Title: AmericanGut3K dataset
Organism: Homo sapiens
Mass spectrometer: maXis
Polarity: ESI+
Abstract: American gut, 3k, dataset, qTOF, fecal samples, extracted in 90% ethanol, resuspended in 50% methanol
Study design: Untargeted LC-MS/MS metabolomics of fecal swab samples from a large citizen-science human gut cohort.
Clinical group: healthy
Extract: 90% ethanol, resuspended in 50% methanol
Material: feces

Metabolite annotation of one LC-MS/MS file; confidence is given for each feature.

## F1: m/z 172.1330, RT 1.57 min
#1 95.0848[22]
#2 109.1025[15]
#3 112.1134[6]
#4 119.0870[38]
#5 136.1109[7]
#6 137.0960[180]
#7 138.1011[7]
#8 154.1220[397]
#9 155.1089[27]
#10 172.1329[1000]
[M+H]+, C9H17NO2, NCC1(CC(=O)O)CCCCC1, gabapentin [level 2].
Peaks: m/z 172.1329 precursor | m/z 154.1220 C9H16NO+ (loss of H2O) | m/z 137.0960 C9H13O+ (loss of H2O + NH3) | m/z 95.0848 C7H11+ (loss of C2H7NO2)

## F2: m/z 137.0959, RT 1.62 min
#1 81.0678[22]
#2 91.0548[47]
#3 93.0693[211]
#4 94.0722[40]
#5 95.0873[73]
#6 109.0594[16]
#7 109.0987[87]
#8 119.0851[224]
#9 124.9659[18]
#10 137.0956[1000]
The ion is C9H13O+. May be an in-source fragment. (p = 1.00).
Peaks: m/z 137.0956 precursor | m/z 119.0851 C9H11+ (loss of H2O) | m/z 93.0693 C7H9+ (loss of C2H4O) | m/z 91.0548 C7H7+ (loss of C2H6O)

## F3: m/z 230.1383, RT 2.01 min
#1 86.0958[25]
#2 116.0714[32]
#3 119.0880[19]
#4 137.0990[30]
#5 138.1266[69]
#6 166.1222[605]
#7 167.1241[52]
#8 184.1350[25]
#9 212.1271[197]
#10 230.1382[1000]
Ion C11H20NO4+, likely [M+H]+ of C11H19NO4; structure open. (p = 0.96).
Peaks: m/z 230.1382 precursor | m/z 212.1271 C11H18NO3+ (loss of H2O) | m/z 166.1222 C10H16NO+ (loss of CH2O2 + H2O) | m/z 138.1266 C9H16N+ (loss of C2H4O4) | m/z 86.0958 C5H12N+ (loss of C6H8O4)
Possible structures for C11H19NO4 [M+H]+ (probability): O=C(O)CNCC1(CC(=O)O)CCCCC1 (in silico) (13%) | CCCCCCC(=CC(=O)O)NCC(=O)O (in silico) (3%) | not listed (84%)

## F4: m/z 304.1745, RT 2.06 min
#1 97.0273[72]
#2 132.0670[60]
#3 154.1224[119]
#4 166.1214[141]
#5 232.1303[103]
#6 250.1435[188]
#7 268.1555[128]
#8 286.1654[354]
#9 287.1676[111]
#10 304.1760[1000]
Ion C14H26NO6+, likely [M+H]+ of C14H25NO6; structure open. (p = 0.94).
Peaks: m/z 304.1760 precursor | m/z 286.1654 C14H24NO5+ (loss of H2O) | m/z 250.1435 C14H20NO3+ (loss of 3 H2O) | m/z 166.1214 C10H16NO+ (loss of C4H10O5) | m/z 154.1224 C9H16NO+ (loss of C5H10O5) | m/z 97.0273 C5H5O2+
Possible structures for C14H25NO6 [M+H]+ (probability): O=C(O)CC1(CNCC2(O)OCC(O)C2O)CCCCC1 (in silico) (14%) | CC(C)CC1CC(=O)N(CC2(O)OCC(O)C(O)C2O)C1 (3%) | not listed (83%)

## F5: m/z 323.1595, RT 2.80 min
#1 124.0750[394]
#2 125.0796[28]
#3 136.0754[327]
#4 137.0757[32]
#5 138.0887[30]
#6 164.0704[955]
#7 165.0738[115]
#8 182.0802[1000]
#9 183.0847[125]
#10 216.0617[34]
Best ion formula, uncertain: C16H23N2O5+. (p = 0.51).
Peaks: m/z 182.0802 C9H12NO3+ (loss of C7H11NO2) | m/z 164.0704 C9H10NO2+ (loss of C7H13NO3) | m/z 136.0754 C8H10NO+ (loss of C8H13NO4) | m/z 124.0750 C7H10NO+ (loss of C9H13NO4)

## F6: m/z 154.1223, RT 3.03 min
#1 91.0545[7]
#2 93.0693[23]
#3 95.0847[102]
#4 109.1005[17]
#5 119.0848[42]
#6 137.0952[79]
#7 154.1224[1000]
The ion is C9H16NO+. (p = 1.00).
Peaks: m/z 154.1224 precursor | m/z 137.0952 C9H13O+ (loss of NH3) | m/z 119.0848 C9H11+ (loss of H2O + NH3) | m/z 109.1005 C8H13+ (loss of CH3NO) | m/z 95.0847 C7H11+ (loss of C2H5NO) | m/z 93.0693 C7H9+ (loss of C2H7NO) | m/z 91.0545 C7H7+ (loss of C2H9NO)

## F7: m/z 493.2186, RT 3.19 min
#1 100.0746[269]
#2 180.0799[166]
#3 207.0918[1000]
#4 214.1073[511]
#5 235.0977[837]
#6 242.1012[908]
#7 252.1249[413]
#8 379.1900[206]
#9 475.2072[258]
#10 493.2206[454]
Ion C25H29N6O5+, likely [M+H]+ of C25H28N6O5; structure open. (p = 0.92).
Peaks: m/z 493.2206 precursor | m/z 475.2072 C25H27N6O4+ (loss of H2O) | m/z 242.1012 C11H16NO5+ | m/z 235.0977 C14H11N4+ | m/z 207.0918 C14H11N2+ | m/z 180.0799 C13H10N+ | m/z 100.0746 C5H10NO+

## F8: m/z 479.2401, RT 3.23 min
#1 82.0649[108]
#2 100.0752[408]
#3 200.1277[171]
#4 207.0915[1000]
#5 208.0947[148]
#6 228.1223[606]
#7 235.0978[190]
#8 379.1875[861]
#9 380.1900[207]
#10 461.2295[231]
Ion C25H31N6O4+, likely [M+H]+ of C25H30N6O4; structure open. (p = 0.96).
Peaks: m/z 461.2295 C25H29N6O3+ (loss of H2O) | m/z 379.1875 C20H23N6O2+ (loss of C5H8O2) | m/z 235.0978 C14H11N4+ | m/z 228.1223 C11H18NO4+ | m/z 207.0915 C14H11N2+ | m/z 200.1277 C10H18NO3+ | m/z 100.0752 C5H10NO+ | m/z 82.0649 C5H8N+

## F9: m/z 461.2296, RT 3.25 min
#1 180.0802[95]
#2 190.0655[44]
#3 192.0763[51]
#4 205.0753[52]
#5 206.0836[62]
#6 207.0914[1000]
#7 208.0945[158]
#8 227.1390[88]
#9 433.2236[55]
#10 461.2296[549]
Level 3: related to the [M+H]+ ion of Pratosartan, CCCc1nc2c(n1Cc1ccc(-c3ccccc3-c3nn[nH]n3)cc1)C(=O)CCCC2, with +H2O2 (+34.0055 Da). Ion C25H29N6O3+, neutral C25H28N6O3. Likely change: two hydroxyls across a double bond. Treat the relationship as a lead only. Possibly an in-source product of F8.
Peaks: m/z 461.2296 precursor | m/z 227.1390 C11H19N2O3+ | m/z 207.0914 C14H11N2+ | m/z 205.0753 C14H9N2+ | m/z 192.0763 C9H10N3O2+ | m/z 190.0655 C14H8N+ | m/z 180.0802 C13H10N+

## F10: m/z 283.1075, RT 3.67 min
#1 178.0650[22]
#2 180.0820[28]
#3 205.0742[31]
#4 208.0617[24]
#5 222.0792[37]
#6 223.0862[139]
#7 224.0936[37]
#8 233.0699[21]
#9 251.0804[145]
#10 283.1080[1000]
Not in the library, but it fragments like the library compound (COc1ccc(C=C(C#N)c2cccnc2)cc1OC) offset by +15.9949 = +O. Likely C16H14N2O3, observed as [M+H]+. The formula is firmer than the structure.
Peaks: m/z 283.1080 precursor | m/z 251.0804 C15H11N2O2+ (loss of CH4O) | m/z 233.0699 C15H9N2O+ (loss of CH6O2) | m/z 224.0936 C14H12N2O+• | m/z 223.0862 C14H11N2O+ (loss of C2H4O2) | m/z 222.0792 C14H10N2O+• | m/z 208.0617 C13H8N2O+• | m/z 178.0650 C13H8N+ (loss of C3H7NO3)

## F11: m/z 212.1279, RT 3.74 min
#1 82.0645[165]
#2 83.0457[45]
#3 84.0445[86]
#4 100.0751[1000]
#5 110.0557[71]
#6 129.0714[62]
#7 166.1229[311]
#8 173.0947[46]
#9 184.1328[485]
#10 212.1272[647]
The ion is C11H18NO3+. (p = 1.00).
Peaks: m/z 212.1272 precursor | m/z 184.1328 C10H18NO2+ (loss of CO) | m/z 166.1229 C10H16NO+ (loss of CH2O2) | m/z 100.0751 C5H10NO+ (loss of C6H8O2) | m/z 84.0445 C4H6NO+ (loss of C7H12O2) | m/z 82.0645 C5H8N+ (loss of C6H10O3)

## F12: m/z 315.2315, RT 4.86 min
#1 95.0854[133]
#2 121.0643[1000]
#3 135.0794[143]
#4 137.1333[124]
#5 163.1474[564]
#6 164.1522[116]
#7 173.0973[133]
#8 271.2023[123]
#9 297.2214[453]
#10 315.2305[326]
Ion C21H31O2+, likely [M+H]+ of C21H30O2; structure open. (p = 0.99).
Peaks: m/z 315.2305 precursor | m/z 297.2214 C21H29O+ (loss of H2O) | m/z 163.1474 C12H19+ (loss of C9H12O2) | m/z 135.0794 C9H11O+ (loss of C12H20O) | m/z 121.0643 C8H9O+ (loss of C13H22O) | m/z 95.0854 C7H11+
Possible structures for C21H30O2 [M+H]+ (probability): CC(O)C1CCC2C3CCC4=CC(=O)C=CC4(C)C3CCC12C (in silico) (11%) | CCC1(O)CCC2C3CCC4=CC(=O)C=CC4(C)C3CCC21C (6%) | not listed (83%)

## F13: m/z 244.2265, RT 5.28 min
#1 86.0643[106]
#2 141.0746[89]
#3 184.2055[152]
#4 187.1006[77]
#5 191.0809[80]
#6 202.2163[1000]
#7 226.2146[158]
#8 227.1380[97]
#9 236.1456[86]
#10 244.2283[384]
Ion C14H30NO2+, likely [M+H]+ of C14H29NO2; structure open. (p = 0.93).
Peaks: m/z 244.2283 precursor | m/z 202.2163 C12H28NO+ (loss of C2H2O) | m/z 184.2055 C12H26N+ (loss of C2H4O2)
Possible structures for C14H29NO2 [M+H]+ (probability): N-(12-hydroxydodecyl)acetamide, CC(=O)NCCCCCCCCCCCCO (34%) | not listed (66%)

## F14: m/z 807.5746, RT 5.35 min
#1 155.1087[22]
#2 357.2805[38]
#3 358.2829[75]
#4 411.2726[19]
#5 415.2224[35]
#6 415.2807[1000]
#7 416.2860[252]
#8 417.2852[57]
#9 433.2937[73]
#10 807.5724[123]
The ion is C48H80NaO8+. (p = 0.97).
Peaks: m/z 807.5724 precursor | m/z 433.2937 C26H41O5+ | m/z 415.2807 C24H40NaO4+

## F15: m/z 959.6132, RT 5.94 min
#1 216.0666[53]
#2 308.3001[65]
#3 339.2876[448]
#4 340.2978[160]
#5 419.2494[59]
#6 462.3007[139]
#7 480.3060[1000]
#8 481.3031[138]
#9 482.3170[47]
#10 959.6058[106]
The ion is C46H93N2O14P2+. (p = 0.97).
Peaks: m/z 959.6058 precursor | m/z 480.3060 C23H47NO7P+ | m/z 462.3007 C30H40NO3+ | m/z 340.2978 C24H38N+ | m/z 339.2876 C21H39O3+

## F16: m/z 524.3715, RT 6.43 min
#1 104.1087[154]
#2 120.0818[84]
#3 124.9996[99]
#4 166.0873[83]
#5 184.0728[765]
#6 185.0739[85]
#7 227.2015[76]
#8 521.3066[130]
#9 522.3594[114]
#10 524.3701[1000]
The ion is C26H55NO7P+. (p = 1.00).
Peaks: m/z 524.3701 precursor | m/z 184.0728 C5H15NO4P+ | m/z 124.9996 C2H6O4P+

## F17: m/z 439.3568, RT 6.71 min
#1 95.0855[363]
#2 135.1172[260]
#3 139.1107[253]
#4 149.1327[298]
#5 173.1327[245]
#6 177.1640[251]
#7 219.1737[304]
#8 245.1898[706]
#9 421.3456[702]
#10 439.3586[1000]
The ion is C30H47O2+. (p = 1.00).
Peaks: m/z 439.3586 precursor | m/z 421.3456 C30H45O+ (loss of H2O) | m/z 245.1898 C17H25O+ (loss of C13H22O) | m/z 219.1737 C15H23O+ | m/z 177.1640 C13H21+ | m/z 173.1327 C13H17+ | m/z 149.1327 C11H17+ | m/z 139.1107 C9H15O+ | m/z 135.1172 C10H15+ | m/z 95.0855 C7H11+

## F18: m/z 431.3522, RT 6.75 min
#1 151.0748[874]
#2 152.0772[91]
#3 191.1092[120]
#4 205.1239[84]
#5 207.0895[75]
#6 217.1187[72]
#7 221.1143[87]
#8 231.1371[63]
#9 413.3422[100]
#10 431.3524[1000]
The ion is C28H47O3+. (p = 0.97).
Peaks: m/z 431.3524 precursor | m/z 413.3422 C28H45O2+ (loss of H2O) | m/z 231.1371 C15H19O2+ | m/z 151.0748 C9H11O2+

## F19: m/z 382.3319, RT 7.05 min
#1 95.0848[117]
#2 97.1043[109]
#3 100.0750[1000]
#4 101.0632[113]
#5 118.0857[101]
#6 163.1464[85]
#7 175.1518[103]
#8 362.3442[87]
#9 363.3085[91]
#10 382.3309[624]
Ion C23H44NO3+, likely [M+H]+ of C23H43NO3; structure open. (p = 0.94).
Peaks: m/z 382.3309 precursor | m/z 118.0857 C5H12NO2+ | m/z 100.0750 C5H10NO+ | m/z 95.0848 C7H11+

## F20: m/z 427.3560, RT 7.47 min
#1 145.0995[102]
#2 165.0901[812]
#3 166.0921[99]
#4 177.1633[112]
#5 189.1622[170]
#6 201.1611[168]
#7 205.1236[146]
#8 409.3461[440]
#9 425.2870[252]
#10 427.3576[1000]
The ion is C29H47O2+. (p = 0.98).
Peaks: m/z 427.3576 precursor | m/z 409.3461 C29H45O+ (loss of H2O) | m/z 177.1633 C13H21+ | m/z 165.0901 C10H13O2+
Possible structures for C29H46O2 [M+H]+ (probability): CC(C)=CCCC(C)=CCCC(C)CCCC1(C)CCc2c(C)c(O)c(C)c(C)c2O1 (6%) | Cc1c(C)c2c(c(C)c1O)CCC(C)(CCCC(C)CC=CC(C)C=CCC(C)C)O2 (4%) | not listed (90%)

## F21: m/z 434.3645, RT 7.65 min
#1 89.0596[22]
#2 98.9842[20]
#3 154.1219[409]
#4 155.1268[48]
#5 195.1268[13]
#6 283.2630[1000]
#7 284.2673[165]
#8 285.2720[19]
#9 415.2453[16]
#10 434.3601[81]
The ion is C27H48NO3+. (p = 1.00).
Peaks: m/z 434.3601 precursor | m/z 283.2630 C18H35O2+ (loss of C9H13NO) | m/z 154.1219 C9H16NO+

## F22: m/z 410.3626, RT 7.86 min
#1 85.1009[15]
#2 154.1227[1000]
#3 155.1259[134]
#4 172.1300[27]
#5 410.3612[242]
Ion C25H48NO3+, likely [M+H]+ of C25H47NO3; structure open. (p = 1.00).
Peaks: m/z 410.3612 precursor | m/z 154.1227 C9H16NO+
Possible structures for C25H47NO3 [M+H]+ (probability): CCCCCCCCCCCCCCCC(=O)NCC1(CC(=O)O)CCCCC1 (in silico) (23%) | not listed (77%)

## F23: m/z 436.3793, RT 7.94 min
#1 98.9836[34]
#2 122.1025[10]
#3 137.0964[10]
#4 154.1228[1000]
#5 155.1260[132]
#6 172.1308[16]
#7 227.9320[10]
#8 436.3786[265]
Ion C27H50NO3+, likely [M+H]+ of C27H49NO3; structure open. (p = 0.98).
Peaks: m/z 436.3786 precursor | m/z 154.1228 C9H16NO+

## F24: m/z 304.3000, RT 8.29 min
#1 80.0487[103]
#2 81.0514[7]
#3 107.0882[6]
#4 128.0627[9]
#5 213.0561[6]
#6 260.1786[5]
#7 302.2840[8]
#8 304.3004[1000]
The ion is C21H38N+. (p = 1.00).
Peaks: m/z 304.3004 precursor | m/z 80.0487 C5H6N+
